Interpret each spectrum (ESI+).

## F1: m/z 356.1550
Major, 50-100%: 85.0290 [C4H5O2+], 105.0186 [C3H5O4+], 127.0391 [C6H7O3+]
Moderate, 10-50%: 81.0341 [C5H5O+], 87.0082 [C3H3O3+], 97.0289 [C5H5O2+], 99.0445 [C5H7O2+], 101.0601 [C5H9O2+], 109.0287 [C6H5O2+], 145.0496 [C6H9O4+], 231.0499, 303.1073 [C13H19O8+]
Minor, 0-10%: 189.0406 [C7H9O6+], 198.0466
Assignment: Ion C13H26NO10+, likely [M+NH4]+ of C13H22O10; structure open. Observed at 0.8 min.

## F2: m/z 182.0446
Major, 50-100%: 136.0393 [C7H6NO2+], 164.0341 [C8H6NO3+]
Moderate, 10-50%: 165.0377
Minor, 0-10%: 81.0341 [C5H5O+], 113.9639, 137.0428, 182.0445 [precursor]
Assignment: Composition C8H8NO4+; not identified further. Observed at 0.8 min.

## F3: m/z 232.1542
Major, 50-100%: 85.0290 [C4H5O2+]
Moderate, 10-50%: 173.0809 [C8H13O4+], 232.1543 [precursor]
Minor, 0-10%: 86.0322, 87.0446
Assignment: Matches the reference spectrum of CAR 4:0: C11H21NO4, ion [M+H]+. (acylcarnitine). Observed at 0.7 min.

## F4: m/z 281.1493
Major, 50-100%: 281.1491 [precursor]
Moderate, 10-50%: 180.0655 [C9H10NO3+], 235.1440 [C13H19N2O2+]
Minor, 0-10%: 101.0713 [C4H9N2O+], 102.0553 [C4H8NO2+], 107.0494 [C7H7O+], 133.0646 [C9H9O+], 134.0601 [C8H8NO+], 176.0703 [C10H10NO2+], 181.0690, 236.1471
Assignment: Best ion formula, uncertain: C14H21N2O4+. Class: Carboxylic acids and derivatives. Observed at 0.9 min.

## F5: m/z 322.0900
Major, 50-100%: 160.0369 [C7H7NNaO2+], 185.0420 [C6H10NaO5+], 322.0905 [precursor]
Moderate, 10-50%: 114.1294, 116.0723, 127.0407, 127.0769, 143.0317 [C4H8NaO4+], 144.0826, 202.0508 [C11H8NO3+], 217.1102
Minor, 0-10%: 85.0294 [C4H5O2+], 97.0297, 181.0994
Assignment: Ion C13H17NNaO7+, likely [M+Na]+ of C13H17NO7; structure open. Observed at 1.4 min.
Structure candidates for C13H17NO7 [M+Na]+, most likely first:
- anthraniloyl-O-glucose, Nc1ccccc1C(=O)OC1OC(CO)C(O)C(O)C1O: 36%
- O=C(O)c1ccccc1NC1OC(CO)C(O)C(O)C1O: 7%
- other: 57%

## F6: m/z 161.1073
Major, 50-100%: 144.0808 [C10H10N+]
Moderate, 10-50%: 116.9664, 139.9822, 145.0843
Minor, 0-10%: 116.0710
Assignment: Ion C10H13N2+, likely [M+H]+ of C10H12N2; structure open. Class: Indoles and derivatives. Observed at 1.5 min.
Structure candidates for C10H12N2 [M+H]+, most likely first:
- Tryptamine, NCCc1c[nH]c2ccccc12: 37%
- 1-(1H-indol-3-yl)ethanamine, CC(N)c1c[nH]c2ccccc12: 3%
- other: 60%

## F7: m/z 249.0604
Major, 50-100%: 85.0290 [C4H5O2+], 127.0392 [C6H7O3+]
Moderate, 10-50%: 81.0341 [C5H5O+], 87.0082 [C3H3O3+], 97.0289 [C5H5O2+], 99.0445 [C5H7O2+], 105.0186 [C3H5O4+], 109.0288 [C6H5O2+]
Minor, 0-10%: 86.0324, 128.0426, 145.0496 [C6H9O4+], 159.0289 [C6H7O5+], 231.0498 [C9H11O7+]
Assignment: Composition C9H13O8+; not identified further. Observed at 0.8 min.
Structure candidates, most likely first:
- O=C(O)CC(=O)OCC1OC(O)C(O)C(O)C1O as [M+H-H2O]+: 21%
- O=C1CC(=O)OC2C(O)C(O)OC(CO1)C2O as [M+H]+: 3%
- other: 76%

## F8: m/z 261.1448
Major, 50-100%: 86.0970 [C5H12N+], 132.1020 [C6H14NO2+]
Moderate, 10-50%: 84.0450 [C4H6NO+], 130.0501 [C5H8NO3+], 198.1124 [C10H16NO3+], 244.1176 [C11H18NO5+], 261.1477 [precursor]
Minor, 0-10%: 87.1003, 133.1057, 155.0703
Assignment: C11H20N2O5, seen as [M+H]+. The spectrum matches gamma-Glutamylleucine, CC(C)CC(N=C(O)CCC(N)C(=O)O)C(=O)O (MSI level 2). A positional isomer or stereoisomer could give the same spectrum. (Organic acids and derivatives > Carboxylic acids and derivatives). Observed at 1.2 min.

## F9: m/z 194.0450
Major, 50-100%: 166.0499 [C8H8NO3+], 194.0448 [precursor]
Moderate, 10-50%: 135.0441 [C8H7O2+], 145.0283, 150.0549 [C8H8NO2+], 151.0264 [C7H5NO3+•], 164.0341 [C8H6NO3+], 167.0533, 169.0369 [C7H7NO4+•], 177.0545, 178.0497, 179.0213 [C8H5NO4+•]
Minor, 0-10%: 136.0392 [C7H6NO2+], 152.0298
Assignment: Composition C9H8NO4+; not identified further. Observed at 1.3 min.

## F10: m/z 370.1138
Major, 50-100%: 162.0550 [C9H8NO2+]
Moderate, 10-50%: 85.0290 [C4H5O2+], 159.1017 [C8H15O3+], 163.0585, 177.0547 [C10H9O3+], 177.1122, 190.0500 [C10H8NO3+], 208.0604 [C10H10NO4+]
Minor, 0-10%: 85.0654 [C5H9O+], 87.0447 [C4H7O2+], 97.0290 [C5H5O2+], 105.0550 [C4H9O3+], 178.0582, 209.0640
Assignment: Ion C16H20NO9+, likely [M+H]+ of C16H19NO9; structure open. Observed at 1.6 min.
Structure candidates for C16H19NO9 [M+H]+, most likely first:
- 7-hydroxy-2-oxindole-3-acetic acid beta-glucoside, O=C(O)CC1C(=O)Nc2c(OC3OC(CO)C(O)C(O)C3O)cccc21: 14%
- other: 86%

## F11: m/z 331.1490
Major, 50-100%: 152.0706 [C8H10NO2+]
Moderate, 10-50%: 81.0705 [C6H9+], 85.0289 [C4H5O2+], 97.0289 [C5H5O2+], 110.0603 [C6H8NO+], 127.0391 [C6H7O3+], 145.0496 [C6H9O4+], 168.0291 [C7H6NO4+], 168.0656 [C8H10NO3+], 194.0811 [C10H12NO3+], 314.1231 [C14H20NO7+]
Minor, 0-10%: 144.0806 [C10H10N+], 153.0740, 218.0809 [C12H12NO3+]
Assignment: Ion C14H23N2O7+, likely [M+NH4]+ of C14H19NO7; structure open. Observed at 1.0 min.
Structure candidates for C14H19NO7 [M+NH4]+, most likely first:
- O=C1C2CC=CCC2C(=O)N1C1OC(CO)C(O)C(O)C1O (in silico): 21%
- other: 79%

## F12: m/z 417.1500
Major, 50-100%: 85.0290 [C4H5O2+], 127.0391 [C6H7O3+], 152.0706 [C8H10NO2+], 194.0813 [C10H12NO3+]
Moderate, 10-50%: 81.0341 [C5H5O+], 81.0705 [C6H9+], 97.0289 [C5H5O2+], 109.0288 [C6H5O2+], 145.0495 [C6H9O4+], 170.0811 [C8H12NO3+], 189.0394 [C7H9O6+], 231.0498 [C9H11O7+], 260.0918 [C14H14NO4+], 382.1134 [C17H20NO9+]
Assignment: Composition C17H25N2O10+; not identified further. Observed at 1.7 min.

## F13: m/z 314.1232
Major, 50-100%: 152.0705 [C8H10NO2+]
Moderate, 10-50%: 81.0704 [C6H9+], 85.0289 [C4H5O2+], 97.0288 [C5H5O2+], 127.0390 [C6H7O3+], 153.0741, 166.0862 [C9H12NO2+], 194.0811 [C10H12NO3+], 218.0810 [C12H12NO3+]
Minor, 0-10%: 79.0548 [C6H7+], 109.0287 [C6H5O2+], 145.0495 [C6H9O4+], 195.0845, 260.0916 [C14H14NO4+]
Assignment: Composition C14H20NO7+; not identified further. Observed at 1.0 min.

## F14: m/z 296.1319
Major, 50-100%: 234.1125 [C13H16NO3+]
Moderate, 10-50%: 177.0547 [C10H9O3+], 235.1158
Minor, 0-10%: 145.0285 [C9H5O2+], 178.0583
Assignment: Ion C15H22NO3S+, likely [M]+ of C15H22NO3S; structure open. Observed at 1.6 min.
Structure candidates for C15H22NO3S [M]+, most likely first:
- COc1cc(C=CC(=O)NCCC[S+](C)C)ccc1O (in silico): 23%
- other: 77%

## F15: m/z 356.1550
Major, 50-100%: 85.0290 [C4H5O2+], 105.0186 [C3H5O4+], 127.0391 [C6H7O3+]
Moderate, 10-50%: 81.0341 [C5H5O+], 87.0082 [C3H3O3+], 97.0288 [C5H5O2+], 99.0445 [C5H7O2+], 101.0601 [C5H9O2+], 109.0288 [C6H5O2+], 145.0495 [C6H9O4+], 231.0498, 285.0967 [C13H17O7+], 303.1072 [C13H19O8+]
Minor, 0-10%: 178.0526
Assignment: Ion C13H26NO10+, likely [M+NH4]+ of C13H22O10; structure open. Observed at 1.1 min.

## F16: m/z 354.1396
Major, 50-100%: 85.0289 [C4H5O2+], 105.0186 [C3H5O4+], 127.0391 [C6H7O3+]
Moderate, 10-50%: 81.0341 [C5H5O+], 87.0082 [C3H3O3+], 97.0288 [C5H5O2+], 99.0445 [C5H7O2+], 109.0287 [C6H5O2+], 145.0495 [C6H9O4+], 159.0288 [C6H7O5+], 231.0497, 303.1073
Minor, 0-10%: 101.0601 [C5H9O2+], 249.0601 [C9H13O8+]
Assignment: Ion C13H24NO10+, likely [M+NH4]+ of C13H20O10; structure open. Observed at 0.8 min.

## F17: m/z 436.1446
Major, 50-100%: 85.0290 [C4H5O2+], 127.0408, 139.0389 [C7H7O3+], 171.0653 [C8H11O4+]
Moderate, 10-50%: 87.0090, 97.0290 [C5H5O2+], 105.0199, 109.0288 [C6H5O2+], 124.0397, 145.0500 [C6H9O4+], 149.0236 [C8H5O3+], 195.0657 [C10H11O4+], 213.0785 [C13H11NO2+•], 370.0884 [C16H18O10+•]
Assignment: Composition C17H26NO12+; not identified further. Class: Organooxygen compounds. Observed at 1.5 min.

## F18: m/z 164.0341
Major, 50-100%: 136.0393 [C7H6NO2+]
Moderate, 10-50%: 120.0810, 164.0342 [precursor]
Minor, 0-10%: 137.0428
Assignment: Composition C8H6NO3+; not identified further. Observed at 0.7 min.
Structure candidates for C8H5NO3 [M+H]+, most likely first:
- 6-hydroxy-1,3-benzoxazole-2-carbaldehyde, O=Cc1nc2ccc(O)cc2o1: 24%
- 5-hydroxy-1,3-benzoxazole-2-carbaldehyde, O=Cc1nc2cc(O)ccc2o1: 12%
- other: 64%

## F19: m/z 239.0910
Major, 50-100%: 133.0650 [C9H9O+], 161.0598 [C10H9O2+], 175.0754 [C11H11O2+], 203.0703 [C12H11O3+]
Moderate, 10-50%: 81.0712, 105.0704 [C8H9+], 119.0874, 147.0804 [C10H11O+], 177.0910 [C11H13O2+], 185.0600 [C12H9O2+], 193.0861 [C11H13O3+], 204.0741, 221.0843, 222.0758
Assignment: Ion C12H15O5+, likely [M+H]+ of C12H14O5; structure open. Observed at 1.2 min.

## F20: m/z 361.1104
Major, 50-100%: 317.1206 [C12H22NaO8+], 361.1104 [precursor]
Moderate, 10-50%: 164.0342, 275.1105 [C10H20NaO7+]
Minor, 0-10%: 182.0448, 192.0630, 299.1099 [C12H20NaO7+], 318.1243
Assignment: Ion C13H22NaO10+, likely [M+Na]+ of C13H22O10; structure open. Observed at 1.0 min.

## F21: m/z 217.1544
Major, 50-100%: 88.1126 [C5H14N+], 200.1281 [C10H18NO3+]
Moderate, 10-50%: 84.0450 [C4H6NO+], 98.9758, 116.9862, 130.0500 [C5H8NO3+], 155.0704, 158.9964, 171.1492 [C9H19N2O+], 172.0968 [C8H14NO3+], 173.0813, 177.0072, 178.0499, 217.1546 [precursor]
Assignment: Ion C10H21N2O3+, likely [M+H]+ of C10H20N2O3; structure open. Class: Carboxylic acids and derivatives. Observed at 1.4 min.
Structure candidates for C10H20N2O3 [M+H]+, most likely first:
- 2-amino-5-oxo-5-(pentylamino)pentanoic acid, CCCCCNC(=O)CCC(N)C(=O)O: 12%
- CC(C)CCNC(=O)CCC(N)C(=O)O (in silico): 5%
- other: 83%

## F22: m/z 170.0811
Major, 50-100%: 81.0705 [C6H9+], 152.0706 [C8H10NO2+]
Moderate, 10-50%: 79.0548 [C6H7+], 87.0446 [C4H7O2+], 89.0714, 124.0758 [C7H10NO+], 153.0545 [C8H9O3+], 153.0738
Minor, 0-10%: 82.0738, 97.0652 [C6H9O+], 125.0599 [C7H9O2+], 148.9771
Assignment: Composition C8H12NO3+; not identified further. Observed at 1.0 min.

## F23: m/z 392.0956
Major, 50-100%: 149.0234 [C8H5O3+], 392.0952 [precursor]
Moderate, 10-50%: 144.0809 [C10H10N+], 150.0268
Minor, 0-10%: 145.0844, 161.1095, 167.0365, 194.0476, 230.0427 [C10H9NNaO4+]
Assignment: Ion C16H19NNaO9+, likely [M+Na]+ of C16H19NO9; structure open. Another ion of the same compound would help confirm this. Observed at 1.5 min.

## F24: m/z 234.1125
Major, 50-100%: 177.0546 [C10H9O3+], 234.1124 [precursor]
Minor, 0-10%: 145.0284 [C9H5O2+], 178.0580
Assignment: Composition C13H16NO3+; not identified further. Observed at 1.7 min.

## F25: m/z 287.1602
Major, 50-100%: 115.0869 [C5H11N2O+]
Moderate, 10-50%: 113.0601 [C6H9O2+], 116.0710 [C5H10NO2+], 157.0972 [C7H13N2O2+], 158.0812 [C7H12NO3+], 175.1078 [C7H15N2O3+], 287.1602 [precursor]
Minor, 0-10%: 95.0496 [C6H7O+], 112.0760 [C6H10NO+], 116.0902, 139.0866 [C7H11N2O+], 176.1115, 269.1495 [C13H21N2O4+]
Assignment: Ion C13H23N2O5+, likely [M+H]+ of C13H22N2O5; structure open. Class: Carboxylic acids and derivatives. Observed at 1.5 min.
Structure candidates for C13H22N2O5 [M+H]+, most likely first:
- CC(=O)NC(CCCNC(=O)C=C(C)CCO)C(=O)O (in silico): 16%
- CC(=O)CCCC(=O)NCCCC(NC(C)=O)C(=O)O (in silico): 3%
- other: 81%

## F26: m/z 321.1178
Major, 50-100%: 101.0602 [C5H9O2+], 127.0392 [C6H7O3+]
Moderate, 10-50%: 81.0341 [C5H5O+], 85.0290 [C4H5O2+], 87.0082 [C3H3O3+], 97.0289 [C5H5O2+], 99.0445 [C5H7O2+], 109.0288 [C6H5O2+], 231.0499 [C9H11O7+]
Minor, 0-10%: 128.0424, 181.0859 [C10H13O3+], 199.0966 [C10H15O4+], 213.0393, 285.0967 [C13H17O7+]
Assignment: Composition C13H21O9+; not identified further. Observed at 0.7 min.

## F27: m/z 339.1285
Major, 50-100%: 85.0290 [C4H5O2+], 105.0186 [C3H5O4+], 127.0391 [C6H7O3+]
Moderate, 10-50%: 81.0341 [C5H5O+], 87.0082 [C3H3O3+], 97.0288 [C5H5O2+], 99.0445 [C5H7O2+], 101.0601 [C5H9O2+], 109.0287 [C6H5O2+], 145.0495 [C6H9O4+], 231.0498
Minor, 0-10%: 128.0424, 159.0287 [C6H7O5+], 181.0859 [C10H13O3+]
Assignment: Ion C13H23O10+, likely [M+H]+ of C13H22O10; structure open. Observed at 0.8 min.

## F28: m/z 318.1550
Major, 50-100%: 85.0290 [C4H5O2+], 121.0650 [C8H9O+], 145.0515
Moderate, 10-50%: 97.0289 [C5H5O2+], 122.0698, 127.0393 [C6H7O3+], 187.0756 [C12H11O2+], 205.0893
Minor, 0-10%: 91.0400 [C3H7O3+], 99.0453 [C5H7O2+], 109.0297, 163.0623, 247.1002, 277.1333
Assignment: [M+NH4]+, C14H20O7, OCC1OC(OCCc2ccc(O)cc2)C(O)C(O)C1O, Salidroside [level 2] Alternative with the same formula: 2-[4-(2-hydroxyethyl)phenoxy]-6-(hydroxymethyl)oxane-3,4,5-triol (OCCc1ccc(OC2OC(CO)C(O)C(O)C2O)cc1). Belongs to Organic oxygen compounds > Organooxygen compounds. Observed at 1.3 min.

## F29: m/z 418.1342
Major, 50-100%: 152.0706 [C8H10NO2+], 170.0811 [C8H12NO3+]
Moderate, 10-50%: 79.0548 [C6H7+], 81.0704 [C6H9+], 85.0289 [C4H5O2+], 108.0447 [C6H6NO+], 126.0551 [C6H8NO2+], 127.0391 [C6H7O3+], 153.0547 [C8H9O3+], 153.0739, 171.0650 [C8H11O4+], 194.0811 [C10H12NO3+], 260.0913 [C14H14NO4+]
Minor, 0-10%: 109.0287 [C6H5O2+]
Assignment: Composition C17H24NO11+; not identified further. Observed at 1.7 min.

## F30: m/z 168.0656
Major, 50-100%: 110.0604 [C6H8NO+]
Moderate, 10-50%: 152.0706, 168.0656 [precursor]
Minor, 0-10%: 81.0705 [C6H9+], 111.0637
Assignment: Composition C8H10NO3+; not identified further. Observed at 1.1 min.

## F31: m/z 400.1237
Major, 50-100%: 85.0290 [C4H5O2+], 127.0391 [C6H7O3+], 152.0727, 194.0813 [C10H12NO3+], 260.0917 [C14H14NO4+]
Moderate, 10-50%: 79.0550 [C6H7+], 81.0341 [C5H5O+], 81.0705 [C6H9+], 87.0091, 97.0291 [C5H5O2+], 99.0447 [C5H7O2+], 109.0287 [C6H5O2+], 166.0859 [C9H12NO2+], 218.0846
Assignment: Ion C17H22NO10+, likely [M+H]+ of C17H21NO10; structure open. Observed at 0.7 min.
Structure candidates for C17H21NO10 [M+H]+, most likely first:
- O=C(O)CC(=O)OCC1OC(N2C(=O)C3CC=CCC3C2=O)C(O)C(O)C1O (in silico): 14%
- other: 86%

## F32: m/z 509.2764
Major, 50-100%: 509.2759 [precursor]
Moderate, 10-50%: 112.1124 [C7H14N+], 129.1388 [C7H17N2+], 364.1177 [C21H18NO5+], 435.1910 [C25H27N2O5+]
Minor, 0-10%: 84.0814 [C5H10N+], 113.1158, 130.1422, 155.1178 [C8H15N2O+], 307.0596, 365.1212, 436.1949, 492.2494 [C28H34N3O5+], 493.2521
Assignment: Ion C28H37N4O5+, likely [M+H]+ of C28H36N4O5; structure open. Observed at 1.5 min.

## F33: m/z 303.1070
Major, 50-100%: 101.0601 [C5H9O2+]
Moderate, 10-50%: 81.0341 [C5H5O+], 99.0445 [C5H7O2+], 127.0391 [C6H7O3+], 213.0393 [C9H9O6+], 285.0967 [C13H17O7+]
Minor, 0-10%: 85.0290 [C4H5O2+], 102.0634, 109.0287 [C6H5O2+], 111.0443 [C6H7O2+], 181.0858 [C10H13O3+], 199.0964 [C10H15O4+], 231.0498 [C9H11O7+], 303.1056 [precursor]
Assignment: Composition C13H19O8+; not identified further. Another ion of the same compound would help confirm this. Observed at 0.8 min.

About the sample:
Organism: Zea mays
MS platform: Q-Exactive
This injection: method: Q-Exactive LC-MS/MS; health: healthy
Study: 3D-Maize I
Keywords: Maize, Metabolomics, LC-MS/MS
